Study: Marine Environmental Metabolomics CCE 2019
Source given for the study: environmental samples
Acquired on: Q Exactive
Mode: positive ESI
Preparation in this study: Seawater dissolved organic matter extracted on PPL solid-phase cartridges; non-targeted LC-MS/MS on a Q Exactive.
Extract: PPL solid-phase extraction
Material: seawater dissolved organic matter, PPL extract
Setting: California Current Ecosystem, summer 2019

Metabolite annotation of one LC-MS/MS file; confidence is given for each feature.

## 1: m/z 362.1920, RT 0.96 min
362.195 100 C15H28N3O7+ (precursor)
235.108 34 C12H15N2O3+
194.081 29 C10H12NO3+
330.165 27
134.060 25 C8H8NO+
312.156 18 C14H22N3O5+ (CH6O2 lost)
345.166 18 C15H25N2O7+ (NH3 lost)
110.060 16 C6H8NO+
176.071 15 C10H10NO2+
193.098 15 C10H13N2O2+
303.155 14
88.076 13 C4H10NO+
294.145 13 C14H20N3O4+ (CH8O3 lost)
177.066 11 C9H9N2O2+
168.066 10 C8H10NO3+
142.087 10 C7H12NO2+
295.129 9 C14H19N2O5+ (CH9NO2 lost)
253.119 9 C12H17N2O4+
327.107 9
125.060 9 C7H9O2+
344.182 8 C15H26N3O6+ (H2O lost)
309.098 8
281.066 8
281.103 8
327.071 7
124.076 7 C7H10NO+
128.071 7 C6H10NO2+
151.087 7 C8H11N2O+
203.082 7
179.082 7 C9H11N2O2+
86.061 6 C4H8NO+
313.142 6
344.121 6
97.077 6 C5H9N2+
138.055 6 C7H8NO2+
209.093 6
Result: The ion is C15H28N3O7+.

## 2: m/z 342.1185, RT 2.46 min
139.039 100 C7H7O3+
324.110 83 C15H18NO7+ (H2O lost)
325.134 80
307.121 77
169.050 57 C8H9O4+
278.104 52
325.094 43
87.045 38 C4H7O2+
306.100 37
307.082 37 C15H15O7+ (H2O + NH3 lost)
342.119 34 C15H20NO8+ (precursor)
297.144 33
99.044 31 C5H7O2+
261.113 30
324.146 30
289.109 29
111.044 29 C6H7O2+
165.054 28 C9H9O3+
131.070 26 C6H11O3+
296.112 25
113.060 24 C6H9O2+
85.029 24 C4H5O2+
260.093 23 C14H14NO4+ (CH6O4 lost)
225.074 23
264.088 22 C13H14NO5+ (C2H6O3 lost)
189.091 22 C12H13O2+
215.107 21 C14H15O2+
279.088 21 C14H15O6+ (CH5NO2 lost)
121.065 20 C8H9O+
219.102 19 C13H15O3+
236.092 19 C12H14NO4+
173.097 18 C12H13O+
127.039 18 C6H7O3+
81.034 18 C5H5O+
250.108 18 C13H16NO4+ (C2H4O4 lost)
217.087 18 C13H13O3+
Result: The ion is C15H20NO8+.

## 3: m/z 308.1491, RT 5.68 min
308.150 100 C16H22NO5+ (precursor)
258.113 96 C15H16NO3+ (CH6O2 lost)
276.124 39 C15H18NO4+ (CH4O lost)
150.091 32 C9H12NO+
230.117 20 C14H16NO2+ (C2H6O3 lost)
290.140 20 C16H20NO4+ (H2O lost)
262.145 15 C15H20NO3+ (CH2O2 lost)
202.122 12
248.128 11
291.124 9 C16H19O5+ (NH3 lost)
234.112 8 C13H16NO3+ (C3H6O2 lost)
248.091 8
276.089 8
138.091 7 C8H12NO+
139.039 6 C7H7O3+
153.055 6 C8H9O3+
220.097 5 C12H14NO3+ (C4H8O2 lost)
290.105 5
273.114 5 C16H17O4+ (H2O + NH3 lost)
290.177 5
245.118 5 C15H17O3+ (CH5NO2 lost)
83.050 4 C5H7O+
272.202 4
216.101 4
230.082 4 C13H12NO3+ (C3H10O2 lost)
202.087 4 C12H12NO2+
291.159 4
273.149 4
272.166 4
159.117 4
188.108 4
199.061 3
246.150 3
111.044 3
99.044 3
234.078 3
Result: Ion C16H22NO5+, likely [M+H]+ of C16H21NO5; structure open.

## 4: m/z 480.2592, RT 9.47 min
399.238 100 C21H35O7+ (C4H3NO lost)
227.128 67 C12H19O4+
431.216 62
385.203 52 C23H29O5+ (C2H9NO3 lost)
445.223 47 C25H33O7+ (H2O + NH3 lost)
413.197 46 C24H29O6+ (CH9NO2 lost)
353.175 43 C22H25O4+
109.102 40 C8H13+
463.240 37
371.147 37
311.164 35
325.176 32
325.143 31
367.191 30 C23H27O4+
431.164 29
339.160 29
119.086 29 C9H11+
403.169 28
125.096 28 C8H13O+
107.086 28 C8H11+
371.187 27 C22H27O5+
121.101 25 C9H13+
133.101 25 C10H13+
381.169 24
343.191 24 C21H27O4+
343.158 24
335.163 24
283.133 23
199.112 22 C14H15O+
311.129 22
189.113 22 C9H17O4+
385.161 22
97.102 22 C7H13+
211.113 22 C15H15O+
265.127 22
353.138 21
Result: Ion C25H38NO8+, likely [M+NH4]+ of C25H34O8; structure open.

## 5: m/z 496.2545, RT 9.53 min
447.203 100 C24H31O8+ (CH7NO lost)
387.180 64 C22H27O6+
429.186 63
369.169 57 C22H25O5+
309.149 50
355.153 49
327.159 48
401.193 48
267.138 44 C18H19O2+
281.153 43
415.174 43
419.210 40
107.086 39 C8H11+
299.128 39
295.132 36
341.174 36
95.086 36 C7H11+
461.212 35
397.160 35
119.086 33 C9H11+
135.080 32 C9H11O+
285.148 32
271.134 32 C17H19O3+
313.143 32
373.162 32
185.096 31 C13H13O+
351.158 30
253.124 30
109.065 30 C7H9O+
337.142 30
121.101 29 C9H13+
123.081 29 C8H11O+
199.112 29 C14H15O+
145.101 29 C11H13+
133.101 29 C10H13+
229.123 28 C15H17O2+
Result: Ion C25H38NO9+, likely [M+NH4]+ of C25H34O9; structure open.

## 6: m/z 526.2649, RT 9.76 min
168.078 100 C9H12O3+•
477.214 61 C25H33O9+ (CH7NO lost)
417.191 42 C23H29O7+
445.182 38
399.179 38
135.081 34 C9H11O+
357.171 33
431.200 27
339.159 27
427.167 26
385.166 26
119.086 26 C9H11+
133.101 25 C10H13+
173.096 25
161.096 25 C11H13O+
123.081 24 C8H11O+
121.102 24 C9H13+
367.153 24
381.169 24
403.174 24
115.039 23 C5H7O3+
297.149 23
145.102 23 C11H13+
191.107 23 C12H15O2+
413.158 23
209.118 22 C12H17O3+
95.050 22 C6H7O+
159.081 22 C11H11O+
449.216 22
105.071 22 C8H9+
491.228 22 C26H35O9+ (H2O + NH3 lost)
325.144 22
107.086 21 C8H11+
187.112 21 C13H15O+
181.086 21 C10H13O3+
165.091 20 C10H13O2+
Result: Ion C26H40NO10+, likely [M+NH4]+ of C26H36O10; structure open.

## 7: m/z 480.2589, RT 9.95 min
431.207 100 C24H31O7+ (CH7NO lost)
353.175 61 C22H25O4+
104.107 58
371.186 57 C22H27O5+
413.194 54
385.200 49
399.183 44 C23H27O6+ (C2H11NO2 lost)
311.164 43
339.159 43
159.117 36 C12H15+
293.156 36
325.180 34
157.101 33 C12H13+
403.213 32 C23H31O6+ (C2H7NO2 lost)
445.216 31
297.149 31
321.148 30
133.102 30 C10H13+
343.191 30 C21H27O4+
279.138 30
269.155 28 C18H21O2+
107.086 28 C8H11+
109.065 28 C7H9O+
343.152 27
325.143 27
237.128 26 C17H17O+
329.174 26
93.070 26 C7H9+
145.101 25 C11H13+
173.096 25 C12H13O+
357.170 25
119.086 25 C9H11+
463.232 24
203.107 24 C13H15O2+
183.117 24 C14H15+
381.170 24 C23H25O5+ (C2H13NO3 lost)
Result: The ion is C25H38NO8+.

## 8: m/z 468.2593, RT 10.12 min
419.207 100 C23H31O7+ (CH7NO lost)
104.107 95
359.185 64
327.160 53
299.164 49
387.178 43
267.138 39
341.175 38 C21H25O4+
281.154 37
401.191 37
285.149 29
119.086 26 C9H11+
239.144 26 C17H19O+
171.117 25 C13H15+
369.167 24
309.149 24
295.133 24
391.210 24
95.086 24 C7H11+
105.070 23 C8H9+
109.065 23 C7H9O+
373.201 23 C22H29O5+ (C2H9NO3 lost)
145.101 22 C11H13+
295.170 22
149.096 22 C10H13O+
157.101 21 C12H13+
225.128 21 C16H17O+
107.086 20 C8H11+
133.101 20 C10H13+
355.190 20 C22H27O4+
345.170 20
211.149 20 C16H19+
81.071 20 C6H9+
331.189 20
243.138 20 C16H19O2+
253.123 20 C17H17O2+
Result: The ion is C24H38NO8+.
